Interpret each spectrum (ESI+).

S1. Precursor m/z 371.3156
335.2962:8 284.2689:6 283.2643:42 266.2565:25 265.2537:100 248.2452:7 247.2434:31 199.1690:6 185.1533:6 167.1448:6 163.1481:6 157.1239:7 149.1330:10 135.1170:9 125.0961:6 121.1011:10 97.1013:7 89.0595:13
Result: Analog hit: FA 18:1 | [M+H]+ | delta +88.0524 | +C4H8O2. Likely C22H42O4, observed as [M+H]+. Treat the relationship as a lead only. tR 7.7 min.
Assigned peaks: 97.1013 = C7H13+; 121.1011 = C9H13+; 125.0961 = C8H13O+; 135.1170 = C10H15+; 149.1330 = C11H17+; 163.1481 = C12H19+; 185.1533 = C11H21O2+ (C11H22O2 lost); 199.1690 = C12H23O2+ (C10H20O2 lost); 265.2537 = C18H33O+ (C4H10O3 lost); 335.2962 = C22H39O2+ (2 H2O lost)

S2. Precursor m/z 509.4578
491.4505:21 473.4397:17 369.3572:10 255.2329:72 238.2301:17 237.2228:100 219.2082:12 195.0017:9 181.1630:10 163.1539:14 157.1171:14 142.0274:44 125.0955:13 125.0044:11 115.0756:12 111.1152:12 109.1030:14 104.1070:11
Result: Composition C32H61O4+; not identified further. Estimated probability 0.97. tR 7.0 min.
Assigned peaks: 115.0756 = C6H11O2+; 125.0955 = C8H13O+; 237.2228 = C16H29O+; 255.2329 = C16H31O2+

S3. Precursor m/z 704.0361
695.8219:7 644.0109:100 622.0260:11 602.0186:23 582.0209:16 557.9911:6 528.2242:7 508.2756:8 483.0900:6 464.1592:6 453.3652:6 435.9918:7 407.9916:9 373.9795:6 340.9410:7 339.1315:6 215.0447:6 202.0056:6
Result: Formula only (level 4): C18H20F3N3O21S, [M+H]+. tR 0.8 min.
Assigned peaks: 644.0109 = C16H17F3N3O19S+ (C2H4O2 lost)

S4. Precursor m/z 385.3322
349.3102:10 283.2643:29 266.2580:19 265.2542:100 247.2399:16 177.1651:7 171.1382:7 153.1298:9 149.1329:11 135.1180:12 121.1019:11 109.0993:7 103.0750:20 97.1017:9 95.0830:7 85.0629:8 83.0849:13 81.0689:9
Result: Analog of MG 18:1; mass difference +28.0313, +C2H4. That gives C23H44O4 ([M+H]+). Treat the relationship as a lead only. tR 7.9 min.
Assigned peaks: 83.0849 = C6H11+; 97.1017 = C7H13+; 103.0750 = C5H11O2+; 121.1019 = C9H13+; 135.1180 = C10H15+; 149.1329 = C11H17+; 171.1382 = C10H19O2+; 177.1651 = C13H21+; 265.2542 = C18H33O+ (C5H12O3 lost); 283.2643 = C18H35O2+ (C5H10O2 lost)

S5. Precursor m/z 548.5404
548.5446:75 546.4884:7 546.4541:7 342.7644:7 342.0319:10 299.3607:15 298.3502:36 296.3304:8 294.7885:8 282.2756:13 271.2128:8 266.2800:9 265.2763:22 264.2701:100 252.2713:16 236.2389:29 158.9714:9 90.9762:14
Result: Composition C36H70NO2+; not identified further. Likely class: Sphingolipids. Estimated probability 0.90. tR 10.4 min.
Assigned peaks: 236.2389 = C16H30N+; 264.2701 = C18H34N+; 296.3304 = C20H42N+; 548.5446 = C36H70NO2+ precursor

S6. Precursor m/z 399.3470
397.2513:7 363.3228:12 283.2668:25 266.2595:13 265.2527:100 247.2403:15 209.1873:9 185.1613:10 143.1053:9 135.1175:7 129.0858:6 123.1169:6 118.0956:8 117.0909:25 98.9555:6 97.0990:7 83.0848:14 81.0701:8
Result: C24H47O4+; most likely C24H46O4 as [M+H]+. No structure assigned. Likely class: Fatty Acyls. Estimated probability 0.93. tR 8.1 min.
Assigned peaks: 81.0701 = C6H9+; 83.0848 = C6H11+; 117.0909 = C6H13O2+; 123.1169 = C9H15+; 135.1175 = C10H15+; 265.2527 = C18H33O+ (C6H14O3 lost)
Structure candidates for C24H46O4 [M+H]+, most likely first: 9-hexanoyloxyoctadecanoic acid, CCCCCCCCCC(CCCCCCCC(=O)O)OC(=O)CCCCC (0.13); 12-hexanoyloxyoctadecanoic acid, CCCCCCC(CCCCCCCCCCC(=O)O)OC(=O)CCCCC (0.09); 2,2-bis(hydroxymethyl)butyl (Z)-octadec-9-enoate, CCCCCCCCC=CCCCCCCCC(=O)OCC(CC)(CO)CO (0.03); none of these (0.75)

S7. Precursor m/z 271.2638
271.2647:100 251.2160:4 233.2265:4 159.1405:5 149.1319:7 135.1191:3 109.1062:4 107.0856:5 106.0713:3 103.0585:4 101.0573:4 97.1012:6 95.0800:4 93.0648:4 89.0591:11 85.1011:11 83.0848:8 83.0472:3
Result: C17H35O2+; most likely C17H34O2 as [M+H]+. No structure assigned. Estimated probability 0.92. tR 7.8 min.
Assigned peaks: 83.0848 = C6H11+ (C11H24O2 lost); 85.1011 = C6H13+ (C11H22O2 lost); 97.1012 = C7H13+ (C10H22O2 lost); 107.0856 = C8H11+ (C9H24O2 lost); 149.1319 = C11H17+ (C6H18O2 lost); 271.2647 = C17H35O2+ precursor

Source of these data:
Source: Homo sapiens
Mass spectrometer: impact
Preparation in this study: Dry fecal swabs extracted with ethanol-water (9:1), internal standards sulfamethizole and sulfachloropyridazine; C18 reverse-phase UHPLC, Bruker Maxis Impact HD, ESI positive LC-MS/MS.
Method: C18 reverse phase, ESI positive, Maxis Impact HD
Extract: ethanol-water (9:1)
Material: feces
Clinical group: healthy
Time: day 6
Title: Malawi Legume Study
Tags: Stool, metabolomics
